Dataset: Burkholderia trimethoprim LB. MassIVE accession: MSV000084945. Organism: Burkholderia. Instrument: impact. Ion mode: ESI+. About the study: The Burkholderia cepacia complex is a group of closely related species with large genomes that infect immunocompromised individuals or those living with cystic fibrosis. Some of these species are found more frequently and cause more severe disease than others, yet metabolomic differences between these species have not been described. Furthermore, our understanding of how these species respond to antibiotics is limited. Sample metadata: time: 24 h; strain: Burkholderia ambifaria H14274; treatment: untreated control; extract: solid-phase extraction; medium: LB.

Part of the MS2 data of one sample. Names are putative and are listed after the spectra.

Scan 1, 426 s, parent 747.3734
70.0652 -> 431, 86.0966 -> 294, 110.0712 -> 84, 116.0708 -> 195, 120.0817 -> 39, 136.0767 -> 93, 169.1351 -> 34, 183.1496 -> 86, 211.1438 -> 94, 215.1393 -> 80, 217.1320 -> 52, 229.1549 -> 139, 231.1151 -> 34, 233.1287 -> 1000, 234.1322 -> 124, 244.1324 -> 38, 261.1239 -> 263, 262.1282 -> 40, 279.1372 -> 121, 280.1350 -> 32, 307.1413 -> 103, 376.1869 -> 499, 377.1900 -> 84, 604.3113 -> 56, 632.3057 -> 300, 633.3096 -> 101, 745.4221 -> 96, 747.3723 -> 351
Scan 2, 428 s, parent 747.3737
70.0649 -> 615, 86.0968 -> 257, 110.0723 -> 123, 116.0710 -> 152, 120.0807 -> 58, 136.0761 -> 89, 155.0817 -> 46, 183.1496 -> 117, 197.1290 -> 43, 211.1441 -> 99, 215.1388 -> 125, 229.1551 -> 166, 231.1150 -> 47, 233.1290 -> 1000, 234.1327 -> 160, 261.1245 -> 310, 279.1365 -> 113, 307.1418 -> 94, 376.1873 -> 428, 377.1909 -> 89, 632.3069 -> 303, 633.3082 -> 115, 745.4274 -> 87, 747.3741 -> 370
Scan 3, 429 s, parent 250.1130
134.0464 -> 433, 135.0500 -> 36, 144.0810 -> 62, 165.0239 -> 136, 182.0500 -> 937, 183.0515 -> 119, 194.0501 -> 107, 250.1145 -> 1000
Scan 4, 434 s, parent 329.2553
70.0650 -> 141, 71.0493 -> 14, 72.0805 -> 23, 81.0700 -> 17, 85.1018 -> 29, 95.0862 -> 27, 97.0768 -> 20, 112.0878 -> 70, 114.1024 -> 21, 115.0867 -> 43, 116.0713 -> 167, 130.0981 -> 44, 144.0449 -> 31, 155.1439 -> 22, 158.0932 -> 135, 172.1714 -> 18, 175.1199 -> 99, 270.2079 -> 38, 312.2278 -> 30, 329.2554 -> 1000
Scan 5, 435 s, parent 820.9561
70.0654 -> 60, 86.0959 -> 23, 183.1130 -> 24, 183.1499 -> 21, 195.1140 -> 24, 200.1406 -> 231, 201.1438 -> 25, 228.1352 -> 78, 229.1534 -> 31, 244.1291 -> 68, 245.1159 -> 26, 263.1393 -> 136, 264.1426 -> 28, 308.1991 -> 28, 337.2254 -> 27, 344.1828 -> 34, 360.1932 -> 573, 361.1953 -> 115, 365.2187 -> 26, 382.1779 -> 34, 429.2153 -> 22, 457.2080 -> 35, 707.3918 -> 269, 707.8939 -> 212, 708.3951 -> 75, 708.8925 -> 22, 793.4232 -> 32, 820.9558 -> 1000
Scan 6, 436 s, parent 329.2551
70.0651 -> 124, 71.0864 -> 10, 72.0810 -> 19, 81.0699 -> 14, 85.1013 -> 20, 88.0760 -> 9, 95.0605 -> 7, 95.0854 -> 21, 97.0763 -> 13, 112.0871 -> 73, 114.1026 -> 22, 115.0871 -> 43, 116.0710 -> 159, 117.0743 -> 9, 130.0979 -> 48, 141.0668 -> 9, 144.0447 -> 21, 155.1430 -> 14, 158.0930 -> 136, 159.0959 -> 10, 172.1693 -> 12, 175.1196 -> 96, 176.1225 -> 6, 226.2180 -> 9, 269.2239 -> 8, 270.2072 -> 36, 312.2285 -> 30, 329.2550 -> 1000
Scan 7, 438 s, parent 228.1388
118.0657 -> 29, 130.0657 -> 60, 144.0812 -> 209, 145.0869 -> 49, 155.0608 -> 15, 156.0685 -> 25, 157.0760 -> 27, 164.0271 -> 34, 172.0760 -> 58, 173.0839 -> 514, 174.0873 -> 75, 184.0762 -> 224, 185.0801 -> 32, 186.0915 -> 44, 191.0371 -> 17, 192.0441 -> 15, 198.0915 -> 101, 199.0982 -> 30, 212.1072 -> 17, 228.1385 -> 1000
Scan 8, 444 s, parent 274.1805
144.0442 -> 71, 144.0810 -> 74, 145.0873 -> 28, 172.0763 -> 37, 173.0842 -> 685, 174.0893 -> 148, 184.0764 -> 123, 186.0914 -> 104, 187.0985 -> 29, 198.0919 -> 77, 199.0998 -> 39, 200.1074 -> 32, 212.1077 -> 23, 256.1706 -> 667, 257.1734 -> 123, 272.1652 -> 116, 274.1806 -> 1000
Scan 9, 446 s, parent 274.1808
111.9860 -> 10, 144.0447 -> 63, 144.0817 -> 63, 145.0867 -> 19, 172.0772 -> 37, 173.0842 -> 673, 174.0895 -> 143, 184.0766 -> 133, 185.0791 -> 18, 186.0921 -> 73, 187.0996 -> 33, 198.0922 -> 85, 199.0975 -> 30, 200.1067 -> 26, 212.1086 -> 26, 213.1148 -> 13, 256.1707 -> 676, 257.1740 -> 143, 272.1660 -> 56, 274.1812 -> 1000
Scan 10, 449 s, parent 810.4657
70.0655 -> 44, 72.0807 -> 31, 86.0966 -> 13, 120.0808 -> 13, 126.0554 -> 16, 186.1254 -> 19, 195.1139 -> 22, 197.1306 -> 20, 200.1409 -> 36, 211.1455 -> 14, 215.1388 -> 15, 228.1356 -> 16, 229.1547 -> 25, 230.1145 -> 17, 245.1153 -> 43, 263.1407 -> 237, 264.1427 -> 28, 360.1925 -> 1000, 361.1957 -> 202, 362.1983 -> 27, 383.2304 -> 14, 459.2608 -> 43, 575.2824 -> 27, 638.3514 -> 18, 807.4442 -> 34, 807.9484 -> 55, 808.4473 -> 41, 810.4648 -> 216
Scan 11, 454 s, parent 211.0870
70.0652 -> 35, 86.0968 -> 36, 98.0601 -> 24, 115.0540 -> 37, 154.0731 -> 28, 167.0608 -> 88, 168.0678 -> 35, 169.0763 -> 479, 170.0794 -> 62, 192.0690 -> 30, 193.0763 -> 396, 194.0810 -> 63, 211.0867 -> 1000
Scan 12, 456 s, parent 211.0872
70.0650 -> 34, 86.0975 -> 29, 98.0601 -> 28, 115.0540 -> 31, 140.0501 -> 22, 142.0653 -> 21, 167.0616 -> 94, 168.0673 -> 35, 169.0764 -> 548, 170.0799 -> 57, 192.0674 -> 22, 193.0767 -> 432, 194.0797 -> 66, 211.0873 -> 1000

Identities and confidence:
1 (747.3734): Likely formula C39H50N6O9 ([M+H]+, ion C39H51N6O9+). Likely class: Polypeptides. Estimated probability 0.98.
Chance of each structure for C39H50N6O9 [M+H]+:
  CC(C)CC(NC(=O)C(Cc1ccccc1)NC(=O)C1CCC(=O)N1)C(=O)N1CCCC1C(=O)NC(Cc1ccc(O)cc1)C(=O)N1CCCC1C(=O)O (in silico) 0.16
  other 0.84
Peaks:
  747.3723: C39H51N6O9+ precursor
  632.3057: C34H42N5O7+
  604.3113: C33H42N5O6+
  376.1869: C19H26N3O5+
  261.1239: C14H17N2O3+
  233.1287: C13H17N2O2+
  229.1549: C11H21N2O3+
  215.1393: C10H19N2O3+
  211.1438: C11H19N2O2+
  136.0767: C8H10NO+
  116.0708: C5H10NO2+
  110.0712: C5H8N3+
  86.0966: C5H12N+
  70.0652: C4H8N+
2 (747.3737): Likely formula C39H50N6O9 ([M+H]+, ion C39H51N6O9+). Likely class: Polypeptides.
Chance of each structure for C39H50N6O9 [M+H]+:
  CC(C)CC(NC(=O)C(Cc1ccccc1)NC(=O)C1CCC(=O)N1)C(=O)N1CCCC1C(=O)NC(Cc1ccc(O)cc1)C(=O)N1CCCC1C(=O)O (in silico) 0.16
  other 0.84
Peaks:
  747.3741: C39H51N6O9+ precursor
  632.3069: C34H42N5O7+
  376.1873: C19H26N3O5+
  261.1245: C14H17N2O3+
  233.1290: C13H17N2O2+
  229.1551: C11H21N2O3+
  215.1388: C10H19N2O3+
  211.1441: C11H19N2O2+
  197.1290: C10H17N2O2+
  155.0817: C7H11N2O2+
  136.0761: C8H10NO+
  120.0807: C8H10N+
  116.0710: C5H10NO2+
  110.0723: C5H8N3+
  86.0968: C5H12N+
  70.0649: C4H8N+
3 (250.1130): Likely formula C11H15N5S ([M+H]+, ion C11H16N5S+).
Chance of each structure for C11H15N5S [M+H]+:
  N-(3-methylbut-2-enyl)-2-methylsulfanyl-7H-purin-6-amine, CSc1nc(NCC=C(C)C)c2[nH]cnc2n1 0.41
  other 0.59
Peaks:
  250.1145: C11H16N5S+ precursor
  194.0501: C7H8N5S+
  182.0500: C6H8N5S+
  165.0239: C6H5N4S+
  134.0464: C5H4N5+
4 (329.2553): C10:0 N-Acyl Arginine, C16H32N4O3, [M+H]+, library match (level 2). SMILES CCCCCCCCCC(=O)NC(CCCN=C(N)N)C(=O)O.
Peaks:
  329.2554: C16H33N4O3+ precursor
  312.2278: C16H30N3O3+
  270.2079: C15H28NO3+ (piece *CCCC(NC(=O)CCCCCCCCC)C(=O)O)
  175.1199: C6H15N4O2+ (piece *NC(CCCN=C(N)N)C(=O)O)
  158.0932: C6H12N3O2+ (piece *C(CCCN=C(N)N)C(=O)O)
  155.1439: C10H19O+ (piece *C(=O)CCCCCCCCC)
  130.0981: C5H12N3O+
  116.0713: C5H10NO2+
  115.0867: C5H11N2O+
  114.1024: C5H12N3+
  112.0878: C5H10N3+
  97.0768: C5H9N2+
  95.0862: C7H11+
  85.1018: C6H13+ (piece *CCCCCC)
  81.0700: C6H9+
  72.0805: C4H10N+
  71.0493: C4H7O+
  70.0650: C4H8N+
5 (820.9561): Unknown.
6 (329.2551): Neutral formula C16H32N4O3 ([M+H]+); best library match C10:0 N-Acyl Arginine, SMILES CCCCCCCCCC(=O)NC(CCCN=C(N)N)C(=O)O.
Peaks:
  329.2550: C16H33N4O3+ precursor
  312.2285: C16H30N3O3+
  270.2072: C15H28NO3+ (piece *CCCC(NC(=O)CCCCCCCCC)C(=O)O)
  269.2239: C15H29N2O2+
  226.2180: C14H28NO+
  175.1196: C6H15N4O2+ (piece *NC(CCCN=C(N)N)C(=O)O)
  172.1693: C10H22NO+ (piece *NC(=O)CCCCCCCCC)
  158.0930: C6H12N3O2+ (piece *C(CCCN=C(N)N)C(=O)O)
  155.1430: C10H19O+ (piece *C(=O)CCCCCCCCC)
  141.0668: C6H9N2O2+
  130.0979: C5H12N3O+
  116.0710: C5H10NO2+
  115.0871: C5H11N2O+
  114.1026: C5H12N3+
  112.0871: C5H10N3+
  97.0763: C5H9N2+
  95.0854: C7H11+
  95.0605: C5H7N2+
  88.0760: C4H10NO+
  85.1013: C6H13+ (piece *CCCCCC)
  81.0699: C6H9+
  72.0810: C4H10N+
  71.0864: C5H11+ (piece *CCCCC)
  70.0651: C4H8N+
7 (228.1388): Formula only (level 4): C15H17NO, [M+H]+.
Peaks:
  228.1385: C15H18NO+ precursor
  198.0915: C13H12NO+
  186.0915: C12H12NO+
  184.0762: C12H10NO+
  173.0839: C11H11NO+•
  172.0760: C11H10NO+
  144.0812: C10H10N+
  130.0657: C9H8N+
  118.0657: C8H8N+
8 (274.1805): Likely formula C17H23NO2 ([M+H]+, ion C17H24NO2+). Likely class: Quinolines and derivatives.
Chance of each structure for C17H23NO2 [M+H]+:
  Cc1c(CCCCCCCO)[nH]c2ccccc2c1=O (in silico) 0.10
  Cc1c(CCCCCC(C)O)[nH]c2ccccc2c1=O (in silico) 0.03
  other 0.87
Peaks:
  274.1806: C17H24NO2+ precursor
  256.1706: C17H22NO+
  200.1074: C13H14NO+
  186.0914: C12H12NO+
  173.0842: C11H11NO+•
  172.0763: C11H10NO+
  144.0810: C10H10N+
  144.0442: C9H6NO+
9 (274.1808): Likely formula C17H23NO2 ([M+H]+, ion C17H24NO2+). Likely class: Quinolines and derivatives. Estimated probability 1.00.
Chance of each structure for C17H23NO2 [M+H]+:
  Cc1c(CCCCCCCO)[nH]c2ccccc2c1=O (in silico) 0.10
  Cc1c(CCCCCC(C)O)[nH]c2ccccc2c1=O (in silico) 0.03
  other 0.87
Peaks:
  274.1812: C17H24NO2+ precursor
  256.1707: C17H22NO+
  186.0921: C12H12NO+
  173.0842: C11H11NO+•
  172.0772: C11H10NO+
  144.0817: C10H10N+
  144.0447: C9H6NO+
10 (810.4657): Unknown.
11 (211.0870): [M+H]+ of C13H10N2O: 1-acetyl beta carboline, CC(=O)c1nccc2c1[nH]c1ccccc12. Likely class: Harmala alkaloids. Estimated probability 0.94.
Chance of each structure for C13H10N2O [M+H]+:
  1-acetyl beta carboline, CC(=O)c1nccc2c1[nH]c1ccccc12 0.94
  other 0.06
Peaks:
  211.0867: C13H11N2O+ precursor
  193.0763: C13H9N2+
  169.0763: C11H9N2+
  167.0608: C11H7N2+
  115.0540: C9H7+
12 (211.0872): [M+H]+ of C13H10N2O: 1-acetyl beta carboline, CC(=O)c1nccc2c1[nH]c1ccccc12. Likely class: Harmala alkaloids.
Chance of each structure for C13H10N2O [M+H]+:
  1-acetyl beta carboline, CC(=O)c1nccc2c1[nH]c1ccccc12 0.94
  other 0.06
Peaks:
  211.0873: C13H11N2O+ precursor
  193.0767: C13H9N2+
  169.0764: C11H9N2+
  167.0616: C11H7N2+
  140.0501: C10H6N+
  115.0540: C9H7+
